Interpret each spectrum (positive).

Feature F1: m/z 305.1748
287.1281 145
263.1277 130 C15H19O4+ loss of C3H6
263.0923 181
219.1018 225 C13H15O3+ loss of C5H10O
217.1227 144 C14H17O2+ loss of C4H8O2
175.0765 101 C11H11O2+ loss of C7H14O2
157.0863 118 C8H13O3+ loss of C10H12O
140.0833 105
139.0757 999 C8H11O2+ loss of C10H14O2
111.0806 401 C7H11O+ loss of C11H14O3
Ion formula C18H25O4+; adduct and structure open. It comes off at 4.9 min.

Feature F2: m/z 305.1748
287.1270 128
263.1272 132
219.1018 286 C13H15O3+ loss of C5H10O
217.1219 115 C14H17O2+ loss of C4H8O2
191.1067 134 C12H15O2+ loss of C6H10O2
157.0862 199 C8H13O3+ loss of C10H12O
140.0790 179
139.0758 999 C8H11O2+ loss of C10H14O2
111.0807 429 C7H11O+ loss of C11H14O3
71.0495 110 C4H7O+
Ion formula C18H25O4+; adduct and structure open. It comes off at 4.9 min.

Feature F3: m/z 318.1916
124.1205 108
123.1171 999 C9H15+ loss of C6H13NO6
123.0806 129
113.0601 197 C6H9O2+
101.0598 131 C5H9O2+
99.0805 131 C6H11O+
99.0441 140 C5H7O2+
97.0651 280 C6H9O+
95.0857 130 C7H11+
81.0702 499 C6H9+
Ion formula C15H28NO6+; adduct and structure open. It comes off at 4.9 min.

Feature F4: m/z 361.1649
361.1645 573 precursor
319.1186 999 C17H19O6+ loss of C3H6
301.1443 235 C18H21O4+ loss of C2H4O2
277.1078 511 C15H17O5+ loss of C5H8O
259.0967 251 C15H15O4+ loss of C5H10O2
233.0818 193 C13H13O4+ loss of C7H12O2
163.0754 402 C10H11O2+ loss of C10H14O4
149.0964 396 C10H13O+
121.0651 176 C8H9O+
105.0337 175 C7H5O+
Ion formula C20H25O6+; adduct and structure open. It comes off at 4.9 min.

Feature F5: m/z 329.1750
329.1757 215 precursor
301.1809 252 C19H25O3+ loss of CO
287.1278 644 C17H19O4+ loss of C3H6
269.1176 999 C17H17O3+ loss of C3H8O
259.1333 375 C16H19O3+ loss of C4H6O
251.1070 712 C17H15O2+ loss of C3H10O2
241.1219 263 C16H17O2+ loss of C4H8O2
223.1120 265 C16H15O+ loss of C4H10O3
163.0754 265 C10H11O2+ loss of C10H14O2
135.0807 193 C9H11O+ loss of C11H14O3
Ion formula C20H25O4+; adduct and structure open. It comes off at 5.0 min.

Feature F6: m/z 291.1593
291.1591 999 precursor
245.1538 651 C16H21O2+ loss of CH2O2
203.1069 352 C13H15O2+ loss of C4H8O2
169.0862 521 C9H13O3+ loss of C8H10O
166.0992 357 C10H14O2+•
165.0915 453 C10H13O2+ loss of C7H10O2
137.0963 260 C9H13O+ loss of C8H10O3
127.0757 284 C7H11O2+ loss of C10H12O2
125.0601 488 C7H9O2+ loss of C10H14O2
97.0650 620 C6H9O+ loss of C11H14O3
Ion formula C17H23O4+; adduct and structure open. It comes off at 5.0 min.

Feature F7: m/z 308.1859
291.1587 155
273.1488 150 C17H21O3+ loss of H2O + NH3
227.1433 123 C16H19O+ loss of CH7NO3
203.1069 140 C13H15O2+ loss of C4H11NO2
166.0987 547 C10H14O2+•
165.0914 999 C10H13O2+ loss of C7H13NO2
137.0965 223 C9H13O+ loss of C8H13NO3
125.0601 495 C7H9O2+ loss of C10H17NO2
105.0701 138 C8H9+
97.0649 446 C6H9O+
Likely formula C17H22O4 ([M+NH4]+, ion C17H26NO4+). It comes off at 5.0 min.

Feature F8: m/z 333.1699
273.1481 93
249.1124 88 C14H17O4+ loss of C5H8O
245.1541 307 C16H21O2+ loss of C3H4O3
231.1018 119 C14H15O3+ loss of C5H10O2
203.1076 131 C13H15O2+ loss of C6H10O3
150.0634 264
149.0601 999 C9H9O2+ loss of C10H16O3
135.1171 90 C10H15+ loss of C9H10O5
123.0808 88
97.0651 176 C6H9O+
Ion formula C19H25O5+; adduct and structure open. It comes off at 5.0 min.

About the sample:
Organism or sample type: Homo sapiens
Instrument: Q Exactive
Method: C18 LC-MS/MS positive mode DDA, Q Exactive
Treatment: peroxymonosulfate bleaching
Material: tooth crown (enamel and dentin)
Title: phase 3 300 human teeth samples
